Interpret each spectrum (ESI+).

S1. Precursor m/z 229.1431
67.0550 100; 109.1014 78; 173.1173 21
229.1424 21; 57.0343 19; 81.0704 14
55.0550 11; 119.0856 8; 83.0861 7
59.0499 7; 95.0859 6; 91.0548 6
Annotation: Likely formula C12H20O4 ([M+H]+, ion C12H21O4+). Estimated probability 0.95. Energy setting: 27.5.
Annotated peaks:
229.1424: C12H21O4+ (precursor)
173.1173: C9H17O3+ (loss of C3H4O)
119.0856: C9H11+
109.1014: C8H13+
95.0859: C7H11+
91.0548: C7H7+
83.0861: C6H11+
81.0704: C6H9+
67.0550: C5H7+
59.0499: C3H7O+
57.0343: C3H5O+
55.0550: C4H7+

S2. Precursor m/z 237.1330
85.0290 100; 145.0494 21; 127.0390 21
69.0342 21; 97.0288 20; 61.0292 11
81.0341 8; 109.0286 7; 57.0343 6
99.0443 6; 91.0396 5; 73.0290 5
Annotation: Likely formula C10H20O6 ([M+H]+, ion C10H21O6+). Estimated probability 0.99. Energy setting: 27.5.
Structure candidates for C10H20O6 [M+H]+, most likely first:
Butyl-a-glucopyranoside, CCCCOC1OC(CO)C(O)C(O)C1O: 24%
2-butoxy-5-[(1R)-1,2-dihydroxyethyl]oxolane-3,4-diol, CCCCOC1OC(C(O)CO)C(O)C1O: 4%
other: 72%
Annotated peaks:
127.0390: C6H7O3+
109.0286: C6H5O2+
99.0443: C5H7O2+
97.0288: C5H5O2+
91.0396: C3H7O3+
85.0290: C4H5O2+
81.0341: C5H5O+
73.0290: C3H5O2+
69.0342: C4H5O+
61.0292: C2H5O2+
57.0343: C3H5O+

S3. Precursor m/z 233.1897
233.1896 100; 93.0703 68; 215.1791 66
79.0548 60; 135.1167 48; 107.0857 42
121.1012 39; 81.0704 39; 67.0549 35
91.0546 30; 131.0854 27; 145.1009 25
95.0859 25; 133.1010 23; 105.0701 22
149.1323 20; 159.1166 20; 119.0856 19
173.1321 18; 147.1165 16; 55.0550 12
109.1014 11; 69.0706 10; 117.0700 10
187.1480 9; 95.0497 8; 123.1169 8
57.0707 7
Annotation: Composition C16H25O+; not identified further. Estimated probability 1.00. Energy setting: 27.5.
Annotated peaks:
233.1896: C16H25O+ (precursor)
215.1791: C16H23+ (loss of H2O)
187.1480: C14H19+ (loss of C2H6O)
173.1321: C13H17+ (loss of C3H8O)
159.1166: C12H15+ (loss of C4H10O)
149.1323: C11H17+ (loss of C5H8O)
147.1165: C11H15+ (loss of C5H10O)
145.1009: C11H13+ (loss of C5H12O)
135.1167: C10H15+ (loss of C6H10O)
133.1010: C10H13+
131.0854: C10H11+
123.1169: C9H15+
121.1012: C9H13+
119.0856: C9H11+
117.0700: C9H9+
109.1014: C8H13+
107.0857: C8H11+
105.0701: C8H9+
95.0859: C7H11+
95.0497: C6H7O+
93.0703: C7H9+
91.0546: C7H7+
81.0704: C6H9+
79.0548: C6H7+
69.0706: C5H9+
67.0549: C5H7+
57.0707: C4H9+
55.0550: C4H7+

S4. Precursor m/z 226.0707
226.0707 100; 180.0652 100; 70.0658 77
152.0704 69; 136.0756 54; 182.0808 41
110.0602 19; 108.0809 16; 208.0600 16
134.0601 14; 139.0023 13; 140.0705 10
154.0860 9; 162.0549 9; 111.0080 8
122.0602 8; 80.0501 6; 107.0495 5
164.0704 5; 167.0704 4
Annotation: Likely formula C10H11NO5 ([M+H]+, ion C10H12NO5+). Estimated probability 0.86. Energy setting: 27.5.
Annotated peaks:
226.0707: C10H12NO5+ (precursor)
208.0600: C10H10NO4+ (loss of H2O)
182.0808: C9H12NO3+ (loss of CO2)
180.0652: C9H10NO3+ (loss of CH2O2)
167.0704: C9H11O3+ (loss of CHNO2)
164.0704: C9H10NO2+ (loss of CH2O3)
162.0549: C9H8NO2+ (loss of CH2O2 + H2O)
154.0860: C8H12NO2+ (loss of C2O3)
152.0704: C8H10NO2+ (loss of C2H2O3)
140.0705: C7H10NO2+ (loss of C3H2O3)
136.0756: C8H10NO+ (loss of C2H2O4)
134.0601: C8H8NO+ (loss of C2H4O4)
122.0602: C7H8NO+
111.0080: C5H3O3+
110.0602: C6H8NO+
108.0809: C7H10N+
107.0495: C7H7O+
80.0501: C5H6N+
70.0658: C4H8N+

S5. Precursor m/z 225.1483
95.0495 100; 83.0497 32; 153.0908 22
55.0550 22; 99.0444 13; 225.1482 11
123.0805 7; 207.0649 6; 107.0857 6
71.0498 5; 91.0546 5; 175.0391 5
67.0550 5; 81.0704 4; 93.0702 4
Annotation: Composition C13H21O3+; not identified further. Estimated probability 1.00. Energy setting: 27.5.
Annotated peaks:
225.1482: C13H21O3+ (precursor)
153.0908: C9H13O2+ (loss of C4H8O)
123.0805: C8H11O+
107.0857: C8H11+
99.0444: C5H7O2+
95.0495: C6H7O+
93.0702: C7H9+
91.0546: C7H7+
83.0497: C5H7O+
81.0704: C6H9+
71.0498: C4H7O+
67.0550: C5H7+
55.0550: C4H7+

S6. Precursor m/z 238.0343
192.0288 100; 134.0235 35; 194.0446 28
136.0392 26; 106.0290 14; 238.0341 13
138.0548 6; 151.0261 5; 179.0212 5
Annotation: Likely formula C10H7NO6 ([M+H]+, ion C10H8NO6+). Estimated probability 0.92. Energy setting: 27.5.
Annotated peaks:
238.0341: C10H8NO6+ (precursor)
194.0446: C9H8NO4+ (loss of CO2)
192.0288: C9H6NO4+ (loss of CH2O2)
138.0548: C7H8NO2+ (loss of C3O4)
136.0392: C7H6NO2+
134.0235: C7H4NO2+
106.0290: C6H4NO+

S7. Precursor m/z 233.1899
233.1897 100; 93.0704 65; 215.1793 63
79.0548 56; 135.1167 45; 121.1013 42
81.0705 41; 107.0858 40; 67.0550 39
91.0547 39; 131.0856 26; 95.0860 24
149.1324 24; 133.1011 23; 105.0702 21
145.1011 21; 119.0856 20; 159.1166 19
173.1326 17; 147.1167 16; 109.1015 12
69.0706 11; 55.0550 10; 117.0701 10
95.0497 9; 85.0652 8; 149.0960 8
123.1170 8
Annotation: Composition C16H25O+; not identified further. Estimated probability 1.00. Energy setting: 27.5.
Annotated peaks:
233.1897: C16H25O+ (precursor)
215.1793: C16H23+ (loss of H2O)
173.1326: C13H17+ (loss of C3H8O)
159.1166: C12H15+ (loss of C4H10O)
149.1324: C11H17+ (loss of C5H8O)
149.0960: C10H13O+ (loss of C6H12)
147.1167: C11H15+ (loss of C5H10O)
145.1011: C11H13+ (loss of C5H12O)
135.1167: C10H15+ (loss of C6H10O)
133.1011: C10H13+
131.0856: C10H11+
123.1170: C9H15+
121.1013: C9H13+
119.0856: C9H11+
117.0701: C9H9+
109.1015: C8H13+
107.0858: C8H11+
105.0702: C8H9+
95.0860: C7H11+
95.0497: C6H7O+
93.0704: C7H9+
91.0547: C7H7+
85.0652: C5H9O+
81.0705: C6H9+
79.0548: C6H7+
69.0706: C5H9+
67.0550: C5H7+
55.0550: C4H7+

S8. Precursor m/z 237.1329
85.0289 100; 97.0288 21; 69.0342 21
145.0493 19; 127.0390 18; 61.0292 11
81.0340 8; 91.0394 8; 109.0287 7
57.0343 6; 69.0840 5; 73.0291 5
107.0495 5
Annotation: Likely formula C10H20O6 ([M+H]+, ion C10H21O6+). Estimated probability 0.99. Energy setting: 27.5.
Structure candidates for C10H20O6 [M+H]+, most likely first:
Butyl-a-glucopyranoside, CCCCOC1OC(CO)C(O)C(O)C1O: 24%
2-butoxy-5-[(1R)-1,2-dihydroxyethyl]oxolane-3,4-diol, CCCCOC1OC(C(O)CO)C(O)C1O: 4%
other: 72%
Annotated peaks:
127.0390: C6H7O3+
109.0287: C6H5O2+
107.0495: C7H7O+
97.0288: C5H5O2+
91.0394: C3H7O3+
85.0289: C4H5O2+
81.0340: C5H5O+
73.0291: C3H5O2+
69.0342: C4H5O+
61.0292: C2H5O2+
57.0343: C3H5O+

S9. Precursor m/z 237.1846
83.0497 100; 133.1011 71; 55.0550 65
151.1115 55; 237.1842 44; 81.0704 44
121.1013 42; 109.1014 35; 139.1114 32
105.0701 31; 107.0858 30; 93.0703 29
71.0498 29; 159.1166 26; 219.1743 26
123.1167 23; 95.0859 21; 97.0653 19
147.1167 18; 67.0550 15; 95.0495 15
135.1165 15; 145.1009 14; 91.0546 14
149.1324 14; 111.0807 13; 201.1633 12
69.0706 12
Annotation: Composition C15H25O2+; not identified further. Estimated probability 1.00. Energy setting: 27.5.
Annotated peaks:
237.1842: C15H25O2+ (precursor)
219.1743: C15H23O+ (loss of H2O)
201.1633: C15H21+ (loss of 2 H2O)
159.1166: C12H15+ (loss of C3H10O2)
151.1115: C10H15O+ (loss of C5H10O)
149.1324: C11H17+ (loss of C4H8O2)
147.1167: C11H15+ (loss of C4H10O2)
139.1114: C9H15O+ (loss of C6H10O)
135.1165: C10H15+
133.1011: C10H13+
123.1167: C9H15+
121.1013: C9H13+
111.0807: C7H11O+
109.1014: C8H13+
107.0858: C8H11+
105.0701: C8H9+
97.0653: C6H9O+
95.0859: C7H11+
95.0495: C6H7O+
93.0703: C7H9+
91.0546: C7H7+
83.0497: C5H7O+
81.0704: C6H9+
71.0498: C4H7O+
69.0706: C5H9+
67.0550: C5H7+
55.0550: C4H7+

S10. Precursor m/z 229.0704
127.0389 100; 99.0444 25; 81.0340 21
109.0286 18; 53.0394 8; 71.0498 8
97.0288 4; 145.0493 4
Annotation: Composition C10H13O6+; not identified further. Estimated probability 1.00. Energy setting: 27.5.
Annotated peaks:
145.0493: C6H9O4+ (loss of C4H4O2)
127.0389: C6H7O3+
109.0286: C6H5O2+
99.0444: C5H7O2+
97.0288: C5H5O2+
81.0340: C5H5O+
71.0498: C4H7O+
53.0394: C4H5+

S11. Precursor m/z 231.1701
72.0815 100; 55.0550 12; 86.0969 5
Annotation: Likely formula C11H22N2O3 ([M+H]+, ion C11H23N2O3+). Likely class: Carboxylic acids and derivatives. Estimated probability 1.00. Energy setting: 27.5.
Structure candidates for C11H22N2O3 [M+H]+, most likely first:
Valylleucine, CC(C)CC(NC(=O)C(N)C(C)C)C(=O)O: 8%
ValylIsoleucine, CCC(C)C(NC(=O)C(N)C(C)C)C(=O)O: 5%
other: 87%
Annotated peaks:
86.0969: C5H12N+
72.0815: C4H10N+
55.0550: C4H7+

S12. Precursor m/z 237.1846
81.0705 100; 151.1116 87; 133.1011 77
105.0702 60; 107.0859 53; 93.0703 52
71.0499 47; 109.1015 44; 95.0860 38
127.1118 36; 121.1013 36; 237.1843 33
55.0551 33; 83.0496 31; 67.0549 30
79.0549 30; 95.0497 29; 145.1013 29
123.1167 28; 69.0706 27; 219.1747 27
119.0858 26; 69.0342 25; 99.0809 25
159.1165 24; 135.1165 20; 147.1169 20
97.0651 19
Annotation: Composition C15H25O2+; not identified further. Estimated probability 1.00. Energy setting: 27.5.
Annotated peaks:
237.1843: C15H25O2+ (precursor)
219.1747: C15H23O+ (loss of H2O)
159.1165: C12H15+ (loss of C3H10O2)
151.1116: C10H15O+ (loss of C5H10O)
147.1169: C11H15+ (loss of C4H10O2)
135.1165: C10H15+
133.1011: C10H13+
127.1118: C8H15O+
123.1167: C9H15+
121.1013: C9H13+
119.0858: C9H11+
109.1015: C8H13+
107.0859: C8H11+
105.0702: C8H9+
99.0809: C6H11O+
97.0651: C6H9O+
95.0860: C7H11+
95.0497: C6H7O+
93.0703: C7H9+
83.0496: C5H7O+
81.0705: C6H9+
79.0549: C6H7+
71.0499: C4H7O+
69.0706: C5H9+
69.0342: C4H5O+
67.0549: C5H7+
55.0551: C4H7+

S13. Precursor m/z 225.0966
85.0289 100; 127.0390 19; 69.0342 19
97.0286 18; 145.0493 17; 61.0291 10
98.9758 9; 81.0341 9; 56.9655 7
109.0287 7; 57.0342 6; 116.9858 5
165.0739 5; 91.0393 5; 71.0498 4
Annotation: Likely formula C8H16O7 ([M+H]+, ion C8H17O7+). Likely class: Organooxygen compounds. Estimated probability 1.00. Energy setting: 27.5.
Structure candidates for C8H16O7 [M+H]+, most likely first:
2-(2-hydroxyethoxy)-6-(hydroxymethyl)oxane-3,4,5-triol, OCCOC1OC(CO)C(O)C(O)C1O: 17%
2-(1-hydroxyethoxy)-6-(hydroxymethyl)oxane-3,4,5-triol, CC(O)OC1OC(CO)C(O)C(O)C1O: 4%
other: 79%
Annotated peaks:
145.0493: C6H9O4+ (loss of C2H8O3)
127.0390: C6H7O3+ (loss of C2H10O4)
109.0287: C6H5O2+
97.0286: C5H5O2+
91.0393: C3H7O3+
85.0289: C4H5O2+
81.0341: C5H5O+
71.0498: C4H7O+
69.0342: C4H5O+
61.0291: C2H5O2+
57.0342: C3H5O+

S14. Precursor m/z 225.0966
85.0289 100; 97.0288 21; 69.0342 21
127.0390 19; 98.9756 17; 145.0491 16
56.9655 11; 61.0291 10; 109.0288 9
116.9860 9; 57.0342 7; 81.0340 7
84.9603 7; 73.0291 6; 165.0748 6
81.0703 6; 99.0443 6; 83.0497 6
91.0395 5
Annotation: Likely formula C8H16O7 ([M+H]+, ion C8H17O7+). Likely class: Organooxygen compounds. Estimated probability 0.99. Energy setting: 27.5.
Structure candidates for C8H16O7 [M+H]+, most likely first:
2-(2-hydroxyethoxy)-6-(hydroxymethyl)oxane-3,4,5-triol, OCCOC1OC(CO)C(O)C(O)C1O: 16%
2-(1-hydroxyethoxy)-6-(hydroxymethyl)oxane-3,4,5-triol, CC(O)OC1OC(CO)C(O)C(O)C1O: 4%
other: 80%
Annotated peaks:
145.0491: C6H9O4+ (loss of C2H8O3)
127.0390: C6H7O3+ (loss of C2H10O4)
109.0288: C6H5O2+
99.0443: C5H7O2+
97.0288: C5H5O2+
91.0395: C3H7O3+
85.0289: C4H5O2+
83.0497: C5H7O+
81.0703: C6H9+
81.0340: C5H5O+
73.0291: C3H5O2+
69.0342: C4H5O+
61.0291: C2H5O2+
57.0342: C3H5O+

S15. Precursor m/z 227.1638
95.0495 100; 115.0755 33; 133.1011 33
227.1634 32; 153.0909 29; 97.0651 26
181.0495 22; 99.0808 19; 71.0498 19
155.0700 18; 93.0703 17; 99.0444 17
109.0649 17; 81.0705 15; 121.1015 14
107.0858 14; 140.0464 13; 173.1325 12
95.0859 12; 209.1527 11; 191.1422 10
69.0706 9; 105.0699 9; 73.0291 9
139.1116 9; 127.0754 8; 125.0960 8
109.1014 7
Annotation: Composition C13H23O3+; not identified further. Estimated probability 1.00. Energy setting: 27.5.
Annotated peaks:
227.1634: C13H23O3+ (precursor)
173.1325: C13H17+ (loss of 3 H2O)
155.0700: C8H11O3+ (loss of C5H12)
153.0909: C9H13O2+ (loss of C4H10O)
139.1116: C9H15O+ (loss of C4H8O2)
133.1011: C10H13+ (loss of C3H10O3)
127.0754: C7H11O2+
125.0960: C8H13O+
121.1015: C9H13+
115.0755: C6H11O2+
109.1014: C8H13+
109.0649: C7H9O+
107.0858: C8H11+
105.0699: C8H9+
99.0808: C6H11O+
99.0444: C5H7O2+
97.0651: C6H9O+
95.0859: C7H11+
95.0495: C6H7O+
93.0703: C7H9+
81.0705: C6H9+
73.0291: C3H5O2+
71.0498: C4H7O+
69.0706: C5H9+

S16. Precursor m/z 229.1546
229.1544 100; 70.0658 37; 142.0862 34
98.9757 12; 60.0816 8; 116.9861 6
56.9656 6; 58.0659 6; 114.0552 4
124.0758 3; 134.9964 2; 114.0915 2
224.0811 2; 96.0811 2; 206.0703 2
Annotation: Composition C11H21N2O3+; not identified further. Likely class: Carboxylic acids and derivatives. Estimated probability 1.00. Energy setting: 27.5.
Structure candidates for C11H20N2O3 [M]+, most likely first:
Tmap, CC(C(=O)N1CCCC1C(=O)[O-])[N+](C)(C)C: 30%
other: 70%
Annotated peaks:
229.1544: C11H21N2O3+ (precursor)
142.0862: C7H12NO2+ (loss of C4H9NO)
124.0758: C7H10NO+
114.0915: C6H12NO+
114.0552: C5H8NO2+
96.0811: C6H10N+
70.0658: C4H8N+
60.0816: C3H10N+
58.0659: C3H8N+

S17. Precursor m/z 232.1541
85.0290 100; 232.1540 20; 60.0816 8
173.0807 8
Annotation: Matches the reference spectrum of CAR 4:0: C11H22NO4, ion [M]+. The spectrum gives chain length, not branching or attachment site. (acylcarnitine). Energy setting: 27.5.
Annotated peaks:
232.1540: C11H22NO4+ (precursor)
173.0807: C8H13O4+ (loss of C3H9N)
85.0290: C4H5O2+
60.0816: C3H10N+

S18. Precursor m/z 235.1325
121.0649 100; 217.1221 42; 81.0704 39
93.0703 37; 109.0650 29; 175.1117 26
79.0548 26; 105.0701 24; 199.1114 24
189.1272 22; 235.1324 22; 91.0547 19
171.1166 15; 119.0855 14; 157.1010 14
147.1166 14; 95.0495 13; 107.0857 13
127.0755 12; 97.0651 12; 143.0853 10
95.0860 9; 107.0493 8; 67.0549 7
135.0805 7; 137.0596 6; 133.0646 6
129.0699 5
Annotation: Composition C14H19O3+; not identified further. Estimated probability 1.00. Energy setting: 27.5.
Annotated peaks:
235.1324: C14H19O3+ (precursor)
217.1221: C14H17O2+ (loss of H2O)
199.1114: C14H15O+ (loss of 2 H2O)
189.1272: C13H17O+ (loss of CH2O2)
175.1117: C12H15O+ (loss of C2H4O2)
171.1166: C13H15+ (loss of CH2O2 + H2O)
157.1010: C12H13+ (loss of C2H6O3)
147.1166: C11H15+ (loss of C3H4O3)
143.0853: C11H11+ (loss of C3H8O3)
137.0596: C8H9O2+ (loss of C6H10O)
135.0805: C9H11O+
133.0646: C9H9O+
129.0699: C10H9+
127.0755: C7H11O2+
121.0649: C8H9O+
119.0855: C9H11+
109.0650: C7H9O+
107.0857: C8H11+
107.0493: C7H7O+
105.0701: C8H9+
97.0651: C6H9O+
95.0860: C7H11+
95.0495: C6H7O+
93.0703: C7H9+
91.0547: C7H7+
81.0704: C6H9+
79.0548: C6H7+
67.0549: C5H7+

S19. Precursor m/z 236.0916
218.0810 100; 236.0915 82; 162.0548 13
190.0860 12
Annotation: Likely formula C12H13NO4 ([M+H]+, ion C12H14NO4+). Estimated probability 0.79. Energy setting: 27.5.
Annotated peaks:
236.0915: C12H14NO4+ (precursor)
218.0810: C12H12NO3+ (loss of H2O)
190.0860: C11H12NO2+ (loss of CH2O2)
162.0548: C9H8NO2+ (loss of C3H6O2)

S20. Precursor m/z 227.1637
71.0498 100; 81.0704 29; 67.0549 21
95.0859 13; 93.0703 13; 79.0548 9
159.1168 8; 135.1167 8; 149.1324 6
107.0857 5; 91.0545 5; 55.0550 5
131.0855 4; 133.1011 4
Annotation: Composition C13H23O3+; not identified further. Likely class: Fatty Acyls. Estimated probability 1.00. Energy setting: 27.5.
Annotated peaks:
159.1168: C12H15+ (loss of CH8O3)
149.1324: C11H17+ (loss of C2H6O3)
135.1167: C10H15+ (loss of C3H8O3)
133.1011: C10H13+ (loss of C3H10O3)
131.0855: C10H11+ (loss of C3H12O3)
107.0857: C8H11+
95.0859: C7H11+
93.0703: C7H9+
91.0545: C7H7+
81.0704: C6H9+
79.0548: C6H7+
71.0498: C4H7O+
67.0549: C5H7+
55.0550: C4H7+

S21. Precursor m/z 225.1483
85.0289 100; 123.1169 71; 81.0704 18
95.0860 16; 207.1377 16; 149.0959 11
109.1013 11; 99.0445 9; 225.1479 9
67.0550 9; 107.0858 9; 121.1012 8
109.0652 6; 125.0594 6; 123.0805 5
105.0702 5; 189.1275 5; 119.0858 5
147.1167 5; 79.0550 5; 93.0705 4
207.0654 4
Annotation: Composition C13H21O3+; not identified further. Estimated probability 1.00. Energy setting: 27.5.
Annotated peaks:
225.1479: C13H21O3+ (precursor)
207.1377: C13H19O2+ (loss of H2O)
189.1275: C13H17O+ (loss of 2 H2O)
149.0959: C10H13O+ (loss of C3H8O2)
147.1167: C11H15+ (loss of C2H6O3)
125.0594: C7H9O2+
123.1169: C9H15+
123.0805: C8H11O+
121.1012: C9H13+
119.0858: C9H11+
109.1013: C8H13+
109.0652: C7H9O+
107.0858: C8H11+
105.0702: C8H9+
99.0445: C5H7O2+
95.0860: C7H11+
93.0705: C7H9+
85.0289: C4H5O2+
81.0704: C6H9+
79.0550: C6H7+
67.0550: C5H7+

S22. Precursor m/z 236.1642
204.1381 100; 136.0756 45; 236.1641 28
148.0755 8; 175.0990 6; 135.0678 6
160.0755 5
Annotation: Composition C14H22NO2+; not identified further. Estimated probability 1.00. Energy setting: 27.5.
Annotated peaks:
236.1641: C14H22NO2+ (precursor)
204.1381: C13H18NO+ (loss of CH4O)
148.0755: C9H10NO+ (loss of C5H12O)
136.0756: C8H10NO+

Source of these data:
Study organism: Aconitum carmichaelii
Mass spectrometer: Q Exactive
Data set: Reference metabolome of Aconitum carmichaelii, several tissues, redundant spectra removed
